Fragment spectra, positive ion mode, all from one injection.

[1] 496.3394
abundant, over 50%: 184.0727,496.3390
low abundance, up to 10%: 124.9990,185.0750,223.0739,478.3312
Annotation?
The ion is C24H51NO7P+. Class: Glycerophospholipids. Estimated probability 0.99. tR 499 s.
Peak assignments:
- 496.3390 C24H51NO7P+ precursor
- 184.0727 C5H15NO4P+
- 124.9990 C2H6O4P+

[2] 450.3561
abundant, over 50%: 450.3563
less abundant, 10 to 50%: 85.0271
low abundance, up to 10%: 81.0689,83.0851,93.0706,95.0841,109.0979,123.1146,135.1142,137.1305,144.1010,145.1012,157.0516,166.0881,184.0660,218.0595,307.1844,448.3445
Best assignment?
The ion is C27H48NO4+. Estimated probability 0.93. tR 525 s.
Peak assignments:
- 450.3563 C27H48NO4+ precursor
- 145.1012 C11H13+
- 144.1010 C7H14NO2+
- 137.1305 C10H17+
- 123.1146 C9H15+
- 95.0841 C7H11+
- 93.0706 C7H9+
- 85.0271 C4H5O2+
- 83.0851 C6H11+
- 81.0689 C6H9+

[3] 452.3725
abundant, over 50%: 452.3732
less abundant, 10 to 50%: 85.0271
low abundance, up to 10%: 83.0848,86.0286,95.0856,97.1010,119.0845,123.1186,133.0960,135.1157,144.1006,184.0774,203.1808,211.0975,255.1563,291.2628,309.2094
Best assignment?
The ion is C27H50NO4+. Class: Fatty Acyls. Estimated probability 1.00. tR 553 s.
Peak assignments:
- 452.3732 C27H50NO4+ precursor
- 144.1006 C7H14NO2+
- 119.0845 C9H11+
- 97.1010 C7H13+
- 95.0856 C7H11+
- 85.0271 C4H5O2+
- 83.0848 C6H11+

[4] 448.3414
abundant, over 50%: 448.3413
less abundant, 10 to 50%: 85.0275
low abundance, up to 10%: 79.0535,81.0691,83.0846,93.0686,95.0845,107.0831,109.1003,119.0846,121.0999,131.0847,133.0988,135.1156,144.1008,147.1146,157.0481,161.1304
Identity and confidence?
C27H45NO4, [M+H]+: CAR 20:4 or an isomer (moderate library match). Belongs to acylcarnitine. tR 510 s.
Peak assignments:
- 448.3413 C27H46NO4+ precursor
- 161.1304 C12H17+
- 157.0481 C7H9O4+
- 147.1146 C11H15+
- 144.1008 C7H14NO2+
- 135.1156 C10H15+
- 133.0988 C10H13+
- 121.0999 C9H13+
- 119.0846 C9H11+
- 109.1003 C8H13+
- 95.0845 C7H11+
- 93.0686 C7H9+
- 85.0275 C4H5O2+
- 83.0846 C6H11+
- 81.0691 C6H9+
- 79.0535 C6H7+

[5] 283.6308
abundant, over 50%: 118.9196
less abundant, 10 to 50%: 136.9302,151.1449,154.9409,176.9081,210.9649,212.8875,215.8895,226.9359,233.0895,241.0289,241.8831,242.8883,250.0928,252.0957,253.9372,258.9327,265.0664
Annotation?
Not annotated. tR 503 s.

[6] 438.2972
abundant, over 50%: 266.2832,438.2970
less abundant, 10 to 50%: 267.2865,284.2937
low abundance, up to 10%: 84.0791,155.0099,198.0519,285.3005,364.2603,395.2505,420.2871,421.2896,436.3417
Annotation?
Level 3: C21H44NO6P | [M+H]+ | LPE O-16:1 or isomer. The chain is known only by its carbons and double bonds. (ether lysophosphatidylethanolamine). tR 517 s.
Peak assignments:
- 438.2970 C21H45NO6P+ precursor
- 420.2871 C21H43NO5P+ loss of H2O
- 364.2603 C18H39NO4P+ loss of C3H6O2
- 284.2937 C18H38NO+
- 266.2832 C18H36N+
- 155.0099 C3H8O5P+
- 84.0791 C5H10N+

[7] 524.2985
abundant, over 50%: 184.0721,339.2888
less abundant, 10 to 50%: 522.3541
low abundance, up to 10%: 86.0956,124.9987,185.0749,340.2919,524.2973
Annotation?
C24H47NO9P+; most likely C24H46NO9P as [M+H]+. No structure assigned. Class: Glycerophospholipids. Estimated probability 0.97. tR 509 s.
Peak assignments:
- 524.2973 C24H47NO9P+ precursor
- 339.2888 C21H39O3+
- 184.0721 C5H15NO4P+
- 124.9987 C2H6O4P+

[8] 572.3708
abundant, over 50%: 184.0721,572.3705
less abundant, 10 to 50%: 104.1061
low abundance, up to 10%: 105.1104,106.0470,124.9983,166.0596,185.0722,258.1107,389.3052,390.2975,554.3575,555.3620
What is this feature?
Fragments are those of a lysophosphatidylcholine. Mass fits LPC 22:4, C30H54NO7P, as [M+H]+. tR 526 s.
Peak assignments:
- 572.3705 C30H55NO7P+ precursor
- 554.3575 C30H53NO6P+ loss of H2O
- 184.0721 C5H15NO4P+
- 124.9983 C2H6O4P+
- 104.1061 C5H14NO+

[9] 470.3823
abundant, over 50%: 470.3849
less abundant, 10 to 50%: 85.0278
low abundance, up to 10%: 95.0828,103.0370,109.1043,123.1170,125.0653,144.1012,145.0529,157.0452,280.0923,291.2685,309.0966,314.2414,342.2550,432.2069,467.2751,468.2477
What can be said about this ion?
Lipid: CAR 20:1;O (C27H51NO5, [M+H]+). Only the carbons, unsaturation and extra oxygens of the chain are known. tR 532 s.
Peak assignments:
- 470.3849 C27H52NO5+ precursor
- 291.2685 C20H35O+
- 144.1012 C7H14NO2+
- 123.1170 C9H15+
- 103.0370 C4H7O3+
- 85.0278 C4H5O2+

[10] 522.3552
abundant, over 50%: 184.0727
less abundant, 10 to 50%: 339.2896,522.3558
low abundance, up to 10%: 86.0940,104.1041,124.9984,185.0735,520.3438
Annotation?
The ion is C26H53NO7P+. Class: Glycerophospholipids. Estimated probability 1.00. tR 513 s.
Peak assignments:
- 522.3558 C26H53NO7P+ precursor
- 184.0727 C5H15NO4P+
- 124.9984 C2H6O4P+

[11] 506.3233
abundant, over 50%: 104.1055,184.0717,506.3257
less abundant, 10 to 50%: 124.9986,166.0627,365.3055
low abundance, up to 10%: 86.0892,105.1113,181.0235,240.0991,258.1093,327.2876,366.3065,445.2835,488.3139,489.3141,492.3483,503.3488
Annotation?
The ion is C25H49NO7P+. Class: Glycerophospholipids. Estimated probability 0.99. tR 530 s.
Peak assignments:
- 506.3257 C25H49NO7P+ precursor
- 488.3139 C25H47NO6P+ loss of H2O
- 365.3055 C23H41O3+
- 184.0717 C5H15NO4P+
- 124.9986 C2H6O4P+
- 104.1055 C5H14NO+

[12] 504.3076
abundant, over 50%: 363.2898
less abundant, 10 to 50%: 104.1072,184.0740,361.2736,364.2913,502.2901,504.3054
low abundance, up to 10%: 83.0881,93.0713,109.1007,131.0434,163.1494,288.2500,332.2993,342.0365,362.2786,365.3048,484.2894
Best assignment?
The ion is C25H47NO7P+. Class: Glycerophospholipids. Estimated probability 1.00. tR 500 s.
Peak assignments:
- 504.3054 C25H47NO7P+ precursor
- 363.2898 C23H39O3+
- 361.2736 C23H37O3+
- 184.0740 C12H10NO+
- 109.1007 C8H13+
- 104.1072 C5H14NO+

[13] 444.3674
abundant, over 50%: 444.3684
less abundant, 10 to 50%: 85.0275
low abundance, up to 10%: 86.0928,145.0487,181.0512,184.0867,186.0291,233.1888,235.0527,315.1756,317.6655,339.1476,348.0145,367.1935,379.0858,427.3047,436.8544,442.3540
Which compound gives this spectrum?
acylcarnitine; CAR 18:0;O; C25H49NO5; [M+H]+. tR 523 s.
Peak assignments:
- 444.3684 C25H50NO5+ precursor
- 233.1888 C16H25O+
- 145.0487 C6H9O4+
- 85.0275 C4H5O2+

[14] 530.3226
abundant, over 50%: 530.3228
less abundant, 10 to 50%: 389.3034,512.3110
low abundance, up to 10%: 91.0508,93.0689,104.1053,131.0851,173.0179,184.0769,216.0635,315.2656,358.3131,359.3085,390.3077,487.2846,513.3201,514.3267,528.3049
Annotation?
Lipid LPE 22:4 (C27H48NO7P, [M+H]+); chains and positions are not fixed. Estimated probability 0.95. tR 525 s.
Peak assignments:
- 530.3228 C27H49NO7P+ precursor
- 512.3110 C27H47NO6P+ loss of H2O
- 389.3034 C25H41O3+
- 315.2656 C22H35O+
- 131.0851 C10H11+

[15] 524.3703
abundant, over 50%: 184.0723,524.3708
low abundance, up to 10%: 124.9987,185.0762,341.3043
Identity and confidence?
The ion is C26H55NO7P+. Class: Glycerophospholipids. Estimated probability 1.00. tR 543 s.
Peak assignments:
- 524.3708 C26H55NO7P+ precursor
- 184.0723 C5H15NO4P+

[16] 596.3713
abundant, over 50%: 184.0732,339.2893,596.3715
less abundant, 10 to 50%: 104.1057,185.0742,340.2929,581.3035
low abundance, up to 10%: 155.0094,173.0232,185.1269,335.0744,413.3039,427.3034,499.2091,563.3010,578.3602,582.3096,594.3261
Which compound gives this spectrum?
Level 3: LPC 24:6 | C32H54NO7P | [M+H]+. tR 524 s.
Peak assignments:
- 596.3715 C32H55NO7P+ precursor
- 578.3602 C32H53NO6P+ loss of H2O
- 413.3039 C27H41O3+
- 155.0094 C3H8O5P+
- 104.1057 C5H14NO+

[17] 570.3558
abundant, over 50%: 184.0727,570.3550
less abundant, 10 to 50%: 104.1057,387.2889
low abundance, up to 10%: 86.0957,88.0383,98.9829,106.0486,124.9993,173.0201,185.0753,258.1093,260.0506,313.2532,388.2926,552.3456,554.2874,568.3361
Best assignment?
Level 3: LPC 22:5 | C30H52NO7P | [M+H]+. tR 504 s.
Peak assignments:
- 570.3550 C30H53NO7P+ precursor
- 387.2889 C25H39O3+
- 313.2532 C22H33O+
- 184.0727 C5H15NO4P+
- 173.0201 C3H10O6P+
- 124.9993 C2H6O4P+
- 106.0486 C3H8NO3+
- 104.1057 C5H14NO+
- 88.0383 C3H6NO2+

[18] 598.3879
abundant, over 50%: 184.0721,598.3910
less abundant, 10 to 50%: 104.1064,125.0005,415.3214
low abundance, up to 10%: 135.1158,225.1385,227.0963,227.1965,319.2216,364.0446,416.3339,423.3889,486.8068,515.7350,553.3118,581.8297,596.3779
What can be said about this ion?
[M+H]+ of LPC 24:5, C32H56NO7P (rule-based lipid annotation). tR 541 s.
Peak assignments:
- 184.0721 C5H15NO4P+
- 135.1158 C10H15+
- 125.0005 C2H6O4P+
- 104.1064 C5H14NO+

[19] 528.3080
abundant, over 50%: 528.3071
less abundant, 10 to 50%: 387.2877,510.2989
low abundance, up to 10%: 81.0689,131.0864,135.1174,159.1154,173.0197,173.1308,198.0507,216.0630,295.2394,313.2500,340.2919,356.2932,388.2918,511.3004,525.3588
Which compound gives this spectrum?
Fragments are those of a lysophosphatidylethanolamine. Mass fits LPE 22:5, C27H46NO7P, as [M+H]+. tR 512 s.
Peak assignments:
- 528.3071 C27H47NO7P+ precursor
- 510.2989 C27H45NO6P+ loss of H2O
- 387.2877 C25H39O3+
- 356.2932 C24H38NO+
- 313.2500 C22H33O+
- 198.0507 C5H13NO5P+
- 173.1308 C13H17+
- 173.0197 C3H10O6P+
- 159.1154 C12H15+
- 81.0689 C6H9+

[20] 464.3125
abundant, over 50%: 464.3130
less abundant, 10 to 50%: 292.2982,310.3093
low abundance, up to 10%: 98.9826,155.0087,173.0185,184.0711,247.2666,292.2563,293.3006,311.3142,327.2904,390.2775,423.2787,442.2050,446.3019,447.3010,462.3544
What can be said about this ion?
[M+H]+ of C23H46NO6P. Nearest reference: LPE O-18:2; the fit is partial. Class: ether lysophosphatidylethanolamine. tR 527 s.
Peak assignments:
- 464.3130 C23H47NO6P+ precursor
- 446.3019 C23H45NO5P+ loss of H2O
- 390.2775 C20H41NO4P+ loss of C3H6O2
- 310.3093 C20H40NO+
- 292.2982 C20H38N+
- 173.0185 C3H10O6P+
- 155.0087 C3H8O5P+

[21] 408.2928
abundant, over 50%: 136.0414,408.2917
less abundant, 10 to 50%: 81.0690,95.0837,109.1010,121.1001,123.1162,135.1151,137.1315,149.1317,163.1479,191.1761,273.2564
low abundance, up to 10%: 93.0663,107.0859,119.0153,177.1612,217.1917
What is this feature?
C24H42NO2S+; most likely C24H41NO2S as [M+H]+. No structure assigned. Class: Prenol lipids. Estimated probability 0.96. tR 535 s.
Possible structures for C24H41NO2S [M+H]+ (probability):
- 0.33 COC(=O)C(N)CSCC=C(C)CCC=C(C)CCC=C(C)CCC=C(C)C
- 0.05 COC(=O)C(CS)NCC=C(C)CCC=C(C)CCC=C(C)CCC=C(C)C
- 0.03 COC(=O)C(N)CSC(C=C(C)CCC=C(C)C)CC=C(C)CCC=C(C)C
- 0.59 not listed
Peak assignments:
- 408.2917 C24H42NO2S+ precursor
- 273.2564 C20H33+
- 217.1917 C16H25+
- 177.1612 C13H21+
- 163.1479 C12H19+
- 149.1317 C11H17+
- 137.1315 C10H17+
- 136.0414 C4H10NO2S+
- 135.1151 C10H15+
- 123.1162 C9H15+
- 121.1001 C9H13+
- 119.0153 C4H7O2S+
- 109.1010 C8H13+
- 107.0859 C8H11+
- 95.0837 C7H11+
- 81.0690 C6H9+

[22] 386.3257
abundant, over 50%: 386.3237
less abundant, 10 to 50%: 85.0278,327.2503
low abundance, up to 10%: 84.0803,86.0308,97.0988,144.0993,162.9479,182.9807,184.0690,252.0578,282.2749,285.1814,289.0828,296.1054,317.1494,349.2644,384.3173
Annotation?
Level 3: CAR 15:0 | C22H43NO4 | [M+H]+. tR 496 s.
Peak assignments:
- 386.3237 C22H44NO4+ precursor
- 327.2503 C19H35O4+ loss of C3H9N
- 282.2749 C18H36NO+
- 85.0278 C4H5O2+
- 84.0803 C5H10N+

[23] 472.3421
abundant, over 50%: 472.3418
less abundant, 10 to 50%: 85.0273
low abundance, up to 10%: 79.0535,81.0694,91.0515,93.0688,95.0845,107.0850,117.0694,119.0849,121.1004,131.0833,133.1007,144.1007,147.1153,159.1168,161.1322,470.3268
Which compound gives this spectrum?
The ion is C29H46NO4+. Estimated probability 1.00. tR 508 s.
Peak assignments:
- 472.3418 C29H46NO4+ precursor
- 161.1322 C12H17+
- 159.1168 C12H15+
- 147.1153 C11H15+
- 144.1007 C7H14NO2+
- 133.1007 C10H13+
- 131.0833 C10H11+
- 121.1004 C9H13+
- 119.0849 C9H11+
- 117.0694 C9H9+
- 107.0850 C8H11+
- 95.0845 C7H11+
- 93.0688 C7H9+
- 85.0273 C4H5O2+
- 81.0694 C6H9+
- 79.0535 C6H7+

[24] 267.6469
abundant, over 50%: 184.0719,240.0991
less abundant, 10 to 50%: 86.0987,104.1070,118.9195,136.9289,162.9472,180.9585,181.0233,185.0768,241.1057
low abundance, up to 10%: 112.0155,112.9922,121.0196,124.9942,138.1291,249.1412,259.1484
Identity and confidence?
No confident match or formula. tR 497 s.

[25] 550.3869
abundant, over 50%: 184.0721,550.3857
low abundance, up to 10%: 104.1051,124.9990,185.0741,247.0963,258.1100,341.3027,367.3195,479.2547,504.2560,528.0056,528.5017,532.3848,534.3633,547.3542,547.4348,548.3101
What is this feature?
Lipid: LPC 20:1 (C28H56NO7P, [M+H]+). tR 563 s.
Peak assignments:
- 550.3857 C28H57NO7P+ precursor
- 367.3195 C23H43O3+
- 184.0721 C5H15NO4P+
- 124.9990 C2H6O4P+
- 104.1051 C5H14NO+

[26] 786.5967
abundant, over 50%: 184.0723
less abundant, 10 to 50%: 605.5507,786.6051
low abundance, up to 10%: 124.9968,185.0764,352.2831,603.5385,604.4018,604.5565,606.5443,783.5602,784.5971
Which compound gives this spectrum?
[M+H]+ of PC 36:2, C44H84NO8P (rule-based lipid annotation). tR 543 s.
Peak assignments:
- 606.5443 C38H72NO4+
- 605.5507 C39H73O4+
- 184.0723 C5H15NO4P+

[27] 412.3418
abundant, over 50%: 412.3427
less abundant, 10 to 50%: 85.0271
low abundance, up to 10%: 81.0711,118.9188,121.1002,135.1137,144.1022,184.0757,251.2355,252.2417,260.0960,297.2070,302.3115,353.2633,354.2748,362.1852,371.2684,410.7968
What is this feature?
Lipid: CAR 17:1 (C24H45NO4, [M+H]+). tR 518 s.
Peak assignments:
- 412.3427 C24H46NO4+ precursor
- 353.2633 C21H37O4+ loss of C3H9N
- 251.2355 C17H31O+
- 144.1022 C7H14NO2+
- 121.1002 C9H13+
- 85.0271 C4H5O2+

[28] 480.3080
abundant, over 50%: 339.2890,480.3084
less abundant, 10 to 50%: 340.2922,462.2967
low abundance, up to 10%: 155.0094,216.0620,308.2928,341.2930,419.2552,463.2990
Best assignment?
Lipid: LPE 18:1 (C23H46NO7P, [M+H]+). Double-bond position and branching are not determined. tR 514 s.
Peak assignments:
- 480.3084 C23H47NO7P+ precursor
- 462.2967 C23H45NO6P+ loss of H2O
- 419.2552 C21H40O6P+ loss of C2H7NO
- 339.2890 C21H39O3+
- 308.2928 C20H38NO+
- 216.0620 C5H15NO6P+

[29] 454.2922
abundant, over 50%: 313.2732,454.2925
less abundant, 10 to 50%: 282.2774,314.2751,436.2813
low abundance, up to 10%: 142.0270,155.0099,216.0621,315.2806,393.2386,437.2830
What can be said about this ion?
Level 3: LPE 16:0 | C21H44NO7P | [M+H]+. tR 502 s.
Peak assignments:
- 454.2925 C21H45NO7P+ precursor
- 436.2813 C21H43NO6P+ loss of H2O
- 393.2386 C19H38O6P+ loss of C2H7NO
- 313.2732 C19H37O3+
- 282.2774 C18H36NO+
- 155.0099 C3H8O5P+

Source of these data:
Sample origin: Mus musculus
Mass spectrometer: Bruker impact HD (Q-TOF)
Study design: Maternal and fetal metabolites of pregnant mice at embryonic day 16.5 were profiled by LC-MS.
Sample: time: embryonic day 16.5
Title: Maternal and fetal metabolites GF/SPF E16.5 (mouse)
